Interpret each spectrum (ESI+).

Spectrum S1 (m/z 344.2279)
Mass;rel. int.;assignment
89.0598;1.000;C4H9O2+
133.0860;0.739;C6H13O3+
177.1122;0.179;C8H17O4+ (C6H17NO4 lost)
327.2015;0.417;C14H31O8+ (NH3 lost)
Call: Best structure, with high confidence: heptaethylene glycol, OCCOCCOCCOCCOCCOCCOCCO (C14H30O8, [M+NH4]+). Class: Organooxygen compounds. Confidence 0.96. tR 201 s.
Chance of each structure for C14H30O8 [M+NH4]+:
heptaethylene glycol, OCCOCCOCCOCCOCCOCCOCCO 0.96
other 0.04

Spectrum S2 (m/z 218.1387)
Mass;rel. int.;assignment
99.0441;0.266;C5H7O2+ (C5H13NO2 lost)
123.0805;0.084;C8H11O+ (C2H9NO3 lost)
127.0754;0.073;C7H11O2+ (C3H9NO2 lost)
137.0962;0.067;C9H13O+ (CH7NO3 lost)
141.0911;0.054;C8H13O2+ (C2H7NO2 lost)
155.1067;0.122;C9H15O2+ (CH5NO2 lost)
165.0911;0.257;C10H13O2+ (2 H2O + NH3 lost)
183.1017;1.000;C10H15O3+ (H2O + NH3 lost)
Call: Ion C10H20NO4+, likely [M+NH4]+ of C10H16O4; structure open. Confidence 0.99. tR 201 s.
Chance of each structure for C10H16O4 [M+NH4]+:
6,9-dioxo-decanoic acid, CC(=O)CCC(=O)CCCCC(=O)O 0.12
other 0.88

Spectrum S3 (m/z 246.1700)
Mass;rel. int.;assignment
95.0492;1.000;C6H7O+ (C6H17NO3 lost)
99.0441;0.897;C5H7O2+ (C7H17NO2 lost)
109.0649;0.407;C7H9O+ (C5H15NO3 lost)
153.0911;0.987;C9H13O2+ (C3H11NO2 lost)
169.1225;0.442;C10H17O2+ (C2H7NO2 lost)
183.1019;0.417;C10H15O3+ (C2H9NO lost)
193.0861;0.494;
193.1223;0.434;C12H17O2+ (2 H2O + NH3 lost)
211.0969;0.868;
211.1327;0.821;C12H19O3+ (H2O + NH3 lost)
Call: Composition C12H24NO4+; not identified further. Confidence 1.00. tR 203 s.

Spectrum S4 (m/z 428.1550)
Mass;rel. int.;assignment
81.0337;0.418;C5H5O+
109.0285;1.000;C6H5O2+
127.0391;0.468;C6H7O3+
229.0701;0.614;C10H13O6+ (C9H13NO4 lost)
347.1130;0.477;C18H19O7+ (CH7NO3 lost)
365.1239;0.370;C18H21O8+ (CH5NO2 lost)
375.1073;0.462;C19H19O8+ (2 H2O + NH3 lost)
375.1454;0.322;
393.1147;0.758;
411.1250;0.481;
Call: Ion C19H26NO10+, likely [M+NH4]+ of C19H22O10; structure open. Confidence 0.97. tR 206 s.

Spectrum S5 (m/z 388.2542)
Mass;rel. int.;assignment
89.0598;1.000;C4H9O2+
133.0860;0.687;C6H13O3+
177.1122;0.200;C8H17O4+
371.2278;0.297;C16H35O9+ (NH3 lost)
Call: Best structure, with high confidence: Octaethylene glycol, OCCOCCOCCOCCOCCOCCOCCOCCO (C16H34O9, [M+NH4]+). Confidence 0.91. tR 207 s.
Chance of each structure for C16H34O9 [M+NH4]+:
Octaethylene glycol, OCCOCCOCCOCCOCCOCCOCCOCCO 0.91
other 0.09

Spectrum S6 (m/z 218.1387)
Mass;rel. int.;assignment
95.0856;0.047;C7H11+ (C3H9NO4 lost)
99.0441;0.296;C5H7O2+ (C5H13NO2 lost)
123.0805;0.096;C8H11O+ (C2H9NO3 lost)
127.0754;0.066;C7H11O2+ (C3H9NO2 lost)
137.0961;0.078;C9H13O+ (CH7NO3 lost)
141.0911;0.055;C8H13O2+ (C2H7NO2 lost)
147.0804;0.044;C10H11O+ (H9NO3 lost)
155.1068;0.142;C9H15O2+ (CH5NO2 lost)
165.0912;0.285;C10H13O2+ (2 H2O + NH3 lost)
183.1017;1.000;C10H15O3+ (H2O + NH3 lost)
Call: Ion C10H20NO4+, likely [M+NH4]+ of C10H16O4; structure open. Confidence 0.98. tR 208 s.
Chance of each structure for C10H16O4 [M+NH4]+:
6,9-dioxo-decanoic acid, CC(=O)CCC(=O)CCCCC(=O)O 0.12
other 0.88

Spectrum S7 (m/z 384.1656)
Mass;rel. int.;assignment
285.1131;0.406;C17H17O4+ (CH9NO4 lost)
303.1235;0.561;C17H19O5+ (CH7NO3 lost)
321.1341;0.428;C17H21O6+ (CH5NO2 lost)
331.1182;0.712;C18H19O6+ (2 H2O + NH3 lost)
349.0926;0.352;
349.1291;1.000;C18H21O7+ (H2O + NH3 lost)
366.1127;0.331;
366.1603;0.313;
367.1428;0.856;
384.1651;0.422;precursor
Call: Ion C18H26NO8+, likely [M+NH4]+ of C18H22O8; structure open. Confidence 0.97. tR 208 s.

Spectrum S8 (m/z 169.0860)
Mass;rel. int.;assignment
81.0701;0.196;C6H9+ (C3H4O3 lost)
95.0856;0.126;C7H11+ (C2H2O3 lost)
107.0856;0.481;C8H11+ (CH2O3 lost)
109.0649;1.000;C7H9O+ (C2H4O2 lost)
111.0441;0.618;C6H7O2+ (C3H6O lost)
123.0805;0.461;C8H11O+ (CH2O2 lost)
141.0911;0.156;C8H13O2+ (CO lost)
151.0755;0.353;C9H11O2+ (H2O lost)
151.1118;0.141;
169.0866;0.258;precursor
Call: Composition C9H13O3+; not identified further. Confidence 1.00. tR 209 s.
Chance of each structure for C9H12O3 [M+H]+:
3-methyl-2-(3-oxobutyl)-2H-furan-5-one, CC(=O)CCC1OC(=O)C=C1C 0.18
Epoxyoxophorone, CC1(C)CC(=O)C2OC2(C)C1=O 0.04
2-(3-oxobutyl)cyclopentane-1,3-dione, CC(=O)CCC1C(=O)CCC1=O 0.03
CC(=O)CCC1=C(C)COC1=O (in silico) 0.03
other 0.72

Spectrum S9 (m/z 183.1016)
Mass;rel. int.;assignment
93.0700;0.355;C7H9+ (C3H6O3 lost)
95.0856;0.533;C7H11+ (C3H4O3 lost)
97.0649;0.338;C6H9O+ (C4H6O2 lost)
99.0441;1.000;C5H7O2+ (C5H8O lost)
123.0805;0.940;C8H11O+ (C2H4O2 lost)
125.0598;0.778;C7H9O2+ (C3H6O lost)
137.0962;0.635;C9H13O+ (CH2O2 lost)
155.1068;0.319;C9H15O2+ (CO lost)
165.0911;0.998;C10H13O2+ (H2O lost)
183.1017;0.668;precursor
Call: Composition C10H15O3+; not identified further. Confidence 1.00. tR 211 s.

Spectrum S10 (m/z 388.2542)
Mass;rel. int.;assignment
87.0442;0.044;C4H7O2+
89.0598;1.000;C4H9O2+
133.0860;0.682;C6H13O3+
177.1123;0.192;C8H17O4+
371.2278;0.286;C16H35O9+ (NH3 lost)
Call: Best structure, with high confidence: Octaethylene glycol, OCCOCCOCCOCCOCCOCCOCCOCCO (C16H34O9, [M+NH4]+). Class: Organooxygen compounds. Confidence 0.91. tR 213 s.
Chance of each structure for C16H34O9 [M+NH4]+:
Octaethylene glycol, OCCOCCOCCOCCOCCOCCOCCOCCO 0.91
other 0.09

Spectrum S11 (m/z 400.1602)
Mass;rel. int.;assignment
273.1125;0.337;C16H17O4+ (C2H9NO5 lost)
301.1078;0.371;C17H17O5+ (CH9NO4 lost)
319.1181;0.686;C17H19O6+ (CH7NO3 lost)
329.1018;0.253;C18H17O6+ (H9NO3 lost)
337.1294;0.329;C17H21O7+ (CH5NO2 lost)
347.1129;0.679;C18H19O7+ (2 H2O + NH3 lost)
347.1504;0.345;
365.1237;1.000;C18H21O8+ (H2O + NH3 lost)
365.1612;0.271;
383.1341;0.506;C18H23O9+ (NH3 lost)
Call: Composition C18H26NO9+; not identified further. Confidence 1.00. tR 214 s.

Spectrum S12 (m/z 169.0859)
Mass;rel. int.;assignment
81.0701;0.067;C6H9+ (C3H4O3 lost)
107.0855;1.000;C8H11+ (CH2O3 lost)
109.0648;0.150;C7H9O+ (C2H4O2 lost)
109.1012;0.081;
111.0441;0.154;C6H7O2+ (C3H6O lost)
123.0804;0.110;C8H11O+ (CH2O2 lost)
127.0754;0.080;C7H11O2+ (C2H2O lost)
151.0756;0.061;C9H11O2+ (H2O lost)
151.1118;0.291;
169.0864;0.121;precursor
Call: Ion C9H13O3+, likely [M+H]+ of C9H12O3; structure open. Confidence 0.79. tR 215 s.

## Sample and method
Source given for the study: environmental samples
Instrument: Q Exactive
Study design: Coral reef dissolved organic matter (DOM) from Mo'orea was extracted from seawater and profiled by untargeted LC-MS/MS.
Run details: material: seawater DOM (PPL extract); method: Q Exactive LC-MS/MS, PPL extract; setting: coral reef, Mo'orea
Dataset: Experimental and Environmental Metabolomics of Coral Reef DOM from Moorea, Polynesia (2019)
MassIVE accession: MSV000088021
